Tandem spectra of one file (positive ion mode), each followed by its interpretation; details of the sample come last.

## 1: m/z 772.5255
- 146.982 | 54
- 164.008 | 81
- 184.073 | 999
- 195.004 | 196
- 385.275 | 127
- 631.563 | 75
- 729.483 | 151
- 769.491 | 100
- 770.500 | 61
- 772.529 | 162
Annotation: Ion formula C43H76NNaO7P+; adduct and structure open. Class: Glycerophospholipids. Another ion of the same compound would help confirm this. (p = 0.97). tR 9.3 min.
Assigned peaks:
- 146.982 C2H5NaO4P+
- 164.008 C2H8NNaO4P+
- 729.483 C41H71NaO7P+ (loss of C2H5N)
- 772.529 precursor

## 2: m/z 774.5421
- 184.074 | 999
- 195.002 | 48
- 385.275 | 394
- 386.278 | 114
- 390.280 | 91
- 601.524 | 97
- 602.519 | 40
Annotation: Ion formula C45H77NO7P+; adduct and structure open. Class: Glycerophospholipids. (p = 0.99). tR 8.8 min.
Assigned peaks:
- 385.275 C25H37O3+
- 390.280 C27H36NO+

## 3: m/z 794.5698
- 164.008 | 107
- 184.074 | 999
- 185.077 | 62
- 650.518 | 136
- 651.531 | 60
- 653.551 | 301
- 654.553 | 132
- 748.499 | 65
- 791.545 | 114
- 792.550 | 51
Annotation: Ion formula C45H81NO8P+; adduct and structure open. Class: Glycerophospholipids. (p = 1.00). tR 10.4 min.
Assigned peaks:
- 651.531 C36H76O7P+
- 653.551 C43H73O4+

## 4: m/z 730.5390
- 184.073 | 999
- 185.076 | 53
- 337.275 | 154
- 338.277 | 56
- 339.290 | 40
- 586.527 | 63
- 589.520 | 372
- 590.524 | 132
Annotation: Ion formula C40H77NO8P+; adduct and structure open. Class: Glycerophospholipids. (p = 0.99). tR 9.8 min.
Assigned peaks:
- 337.275 C21H37O3+
- 339.290 C21H39O3+
- 589.520 C38H69O4+

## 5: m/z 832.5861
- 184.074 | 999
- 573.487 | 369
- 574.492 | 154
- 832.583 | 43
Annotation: Ion C48H83NO8P+, likely [M+H]+ of C48H82NO8P; structure open. Class: Glycerophospholipids. (p = 0.94). tR 9.9 min.
Assigned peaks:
- 573.487 C37H65O4+
- 832.583 precursor

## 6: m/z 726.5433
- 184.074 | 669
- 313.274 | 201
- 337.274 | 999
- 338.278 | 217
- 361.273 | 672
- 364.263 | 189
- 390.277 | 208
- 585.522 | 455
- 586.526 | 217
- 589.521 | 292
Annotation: Ion formula C41H77NO7P+; adduct and structure open. Class: Glycerophospholipids. (p = 0.94). tR 9.8 min.
Assigned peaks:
- 313.274 C19H37O3+
- 337.274 C21H37O3+
- 361.273 C23H37O3+
- 364.263 C25H34NO+
- 390.277 C20H41NO4P+
- 589.521 C38H69O4+

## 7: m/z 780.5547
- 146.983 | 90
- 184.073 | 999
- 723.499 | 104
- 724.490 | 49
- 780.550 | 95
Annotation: Ion C44H79NO8P+, likely [M+H]+ of C44H78NO8P; structure open. (p = 0.96). tR 6.7 min.
Assigned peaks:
- 724.490 C40H71NO8P+ (loss of C4H8)
- 780.550 precursor

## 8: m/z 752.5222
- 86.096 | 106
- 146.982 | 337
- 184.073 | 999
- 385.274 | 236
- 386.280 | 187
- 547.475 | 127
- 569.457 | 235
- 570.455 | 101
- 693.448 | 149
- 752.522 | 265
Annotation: Ion formula C40H76NNaO8P+; adduct and structure open. Class: Glycerophospholipids. (p = 0.98). tR 8.8 min.
Assigned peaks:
- 86.096 C5H12N+
- 146.982 C2H5NaO4P+
- 385.274 C25H37O3+
- 386.280 C19H42NNaO3P+
- 547.475 C38H61NO+•
- 569.457 C37H61O4+
- 693.448 C37H67NaO8P+ (loss of C3H9N)
- 752.522 precursor

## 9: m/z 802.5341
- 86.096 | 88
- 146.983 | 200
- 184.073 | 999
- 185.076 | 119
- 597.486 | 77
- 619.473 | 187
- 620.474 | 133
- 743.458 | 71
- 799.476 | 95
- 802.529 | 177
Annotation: Ion formula C44H78NNaO8P+; adduct and structure open. (p = 0.94). tR 8.1 min.
Assigned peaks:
- 86.096 C5H12N+
- 619.473 C41H63O4+
- 802.529 precursor

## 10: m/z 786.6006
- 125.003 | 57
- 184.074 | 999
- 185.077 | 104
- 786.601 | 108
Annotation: Ion formula C44H85NO8P+; adduct and structure open. Class: Glycerophospholipids. (p = 1.00). tR 6.8 min.

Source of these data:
Mass spectrometer: maXis
Sample: blank injection
Method: C18 RP-UPLC, Bruker maXis Impact QTOF
Material: food
Extract: ethanol
Data set: ONR - Human Diet - QTOF
